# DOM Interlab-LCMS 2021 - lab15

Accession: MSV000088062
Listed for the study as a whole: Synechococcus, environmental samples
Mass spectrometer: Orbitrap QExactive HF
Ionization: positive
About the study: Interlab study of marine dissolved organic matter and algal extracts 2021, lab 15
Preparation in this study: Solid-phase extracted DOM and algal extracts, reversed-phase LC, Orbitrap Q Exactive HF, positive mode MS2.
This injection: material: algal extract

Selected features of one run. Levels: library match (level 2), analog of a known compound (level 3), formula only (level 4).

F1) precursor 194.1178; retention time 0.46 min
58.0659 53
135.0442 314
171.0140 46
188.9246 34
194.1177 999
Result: Ion C11H16NO2+, likely [M+H]+ of C11H15NO2; structure open.
Fragment ions: 58.0659 = C3H8N+ (loss of C8H8O2) | 135.0442 = C8H7O2+ (loss of C3H9N) | 194.1177 = precursor
Chance of each structure for C11H15NO2 [M+H]+: 1,3-Benzodioxolylbutanamine, CCC(N)Cc1ccc2c(c1)OCO2, p=13% | CNC(C)Cc1cccc(C(=O)O)c1 (in silico), p=7% | other, p=80%

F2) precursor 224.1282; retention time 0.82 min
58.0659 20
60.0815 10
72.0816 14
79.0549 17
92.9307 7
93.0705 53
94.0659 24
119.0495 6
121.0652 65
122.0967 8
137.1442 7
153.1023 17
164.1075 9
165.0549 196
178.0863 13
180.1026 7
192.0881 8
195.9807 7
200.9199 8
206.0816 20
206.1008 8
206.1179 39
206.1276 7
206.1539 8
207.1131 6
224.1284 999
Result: The ion is C12H18NO3+.
Fragment ions: 58.0659 = C3H8N+ (loss of C9H10O3) | 60.0815 = C3H10N+ (loss of C9H8O3) | 72.0816 = C4H10N+ (loss of C8H8O3) | 79.0549 = C6H7+ (loss of C6H11NO3) | 93.0705 = C7H9+ (loss of C5H9NO3) | 94.0659 = C6H8N+ (loss of C6H10O3) | 121.0652 = C8H9O+ (loss of C4H9NO2) | 122.0967 = C8H12N+ (loss of C4H6O3) | 164.1075 = C10H14NO+ (loss of C2H4O2) | 165.0549 = C9H9O3+ (loss of C3H9N) | 178.0863 = C10H12NO2+ (loss of C2H6O) | 206.1179 = C12H16NO2+ (loss of H2O) | 224.1284 = precursor

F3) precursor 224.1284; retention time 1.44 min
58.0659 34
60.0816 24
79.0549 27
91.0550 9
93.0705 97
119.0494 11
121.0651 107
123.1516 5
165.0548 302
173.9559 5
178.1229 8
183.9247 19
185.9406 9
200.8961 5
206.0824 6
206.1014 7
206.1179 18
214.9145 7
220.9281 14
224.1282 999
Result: The ion is C12H18NO3+.
Fragment ions: 58.0659 = C3H8N+ (loss of C9H10O3) | 60.0816 = C3H10N+ (loss of C9H8O3) | 79.0549 = C6H7+ (loss of C6H11NO3) | 93.0705 = C7H9+ (loss of C5H9NO3) | 121.0651 = C8H9O+ (loss of C4H9NO2) | 165.0548 = C9H9O3+ (loss of C3H9N) | 206.1179 = C12H16NO2+ (loss of H2O) | 224.1282 = precursor

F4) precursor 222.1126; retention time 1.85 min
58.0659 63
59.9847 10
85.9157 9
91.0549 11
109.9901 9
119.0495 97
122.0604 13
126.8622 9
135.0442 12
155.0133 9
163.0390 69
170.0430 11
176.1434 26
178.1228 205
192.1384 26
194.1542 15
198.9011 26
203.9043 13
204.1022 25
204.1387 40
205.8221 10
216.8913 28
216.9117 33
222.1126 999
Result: The ion is C12H16NO3+.
Fragment ions: 58.0659 = C3H8N+ (loss of C9H8O3) | 91.0549 = C7H7+ (loss of C5H9NO3) | 119.0495 = C8H7O+ (loss of C4H9NO2) | 122.0604 = C7H8NO+ (loss of C5H8O2) | 135.0442 = C8H7O2+ (loss of C4H9NO) | 163.0390 = C9H7O3+ (loss of C3H9N) | 178.1228 = C11H16NO+ (loss of CO2) | 204.1022 = C12H14NO2+ (loss of H2O) | 222.1126 = precursor

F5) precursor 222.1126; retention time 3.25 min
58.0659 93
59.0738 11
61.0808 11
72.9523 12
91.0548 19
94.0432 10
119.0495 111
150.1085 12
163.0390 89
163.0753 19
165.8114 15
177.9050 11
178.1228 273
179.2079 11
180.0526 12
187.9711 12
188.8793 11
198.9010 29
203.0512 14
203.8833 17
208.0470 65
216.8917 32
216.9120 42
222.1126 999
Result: The ion is C12H16NO3+.
Fragment ions: 58.0659 = C3H8N+ (loss of C9H8O3) | 91.0548 = C7H7+ (loss of C5H9NO3) | 119.0495 = C8H7O+ (loss of C4H9NO2) | 163.0390 = C9H7O3+ (loss of C3H9N) | 163.0753 = C10H11O2+ (loss of C2H5NO) | 178.1228 = C11H16NO+ (loss of CO2) | 222.1126 = precursor

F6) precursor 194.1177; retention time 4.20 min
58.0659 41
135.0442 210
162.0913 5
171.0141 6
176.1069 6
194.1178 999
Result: Ion C11H16NO2+, likely [M+H]+ of C11H15NO2; structure open.
Fragment ions: 58.0659 = C3H8N+ (loss of C8H8O2) | 135.0442 = C8H7O2+ (loss of C3H9N) | 194.1178 = precursor
Chance of each structure for C11H15NO2 [M+H]+: 3-[[ethyl(methyl)amino]methyl]benzoic acid, CCN(C)Cc1cccc(C(=O)O)c1, p=5% | 1,3-Benzodioxolylbutanamine, CCC(N)Cc1ccc2c(c1)OCO2, p=5% | CNC(C)Cc1cccc(C(=O)O)c1 (in silico), p=4% | other, p=86%

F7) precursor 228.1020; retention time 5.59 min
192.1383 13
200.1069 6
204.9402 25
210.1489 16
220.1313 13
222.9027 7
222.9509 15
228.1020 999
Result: Not annotated.

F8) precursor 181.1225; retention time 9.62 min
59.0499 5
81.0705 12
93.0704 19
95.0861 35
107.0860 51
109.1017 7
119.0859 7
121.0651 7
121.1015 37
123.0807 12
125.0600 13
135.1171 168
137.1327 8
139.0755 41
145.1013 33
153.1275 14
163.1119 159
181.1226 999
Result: Dihydroactinidiolide, C11H16O2, [M+H]+, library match (level 2). SMILES CC1(C)CCCC2(C)OC(=O)C=C12.
Fragment ions: 59.0499 = C3H7O+ (loss of C8H10O) | 81.0705 = C6H9+ (loss of C5H8O2) | 93.0704 = C7H9+ (loss of C4H8O2) | 95.0861 = C7H11+ (loss of C4H6O2) | 107.0860 = C8H11+ (loss of C3H6O2) | 109.1017 = C8H13+ (loss of C3H4O2) | 119.0859 = C9H11+ (loss of C2H6O2) | 121.1015 = C9H13+ (loss of C2H4O2) | 123.0807 = C8H11O+ (loss of C3H6O) | 125.0600 = C7H9O2+ (loss of C4H8) | 135.1171 = C10H15+ (loss of CH2O2) | 137.1327 = C10H17+ (loss of CO2) | 139.0755 = C8H11O2+ (loss of C3H6) | 145.1013 = C11H13+ (loss of 2 H2O) | 153.1275 = C10H17O+ (loss of CO) | 163.1119 = C11H15O+ (loss of H2O) | 181.1226 = precursor
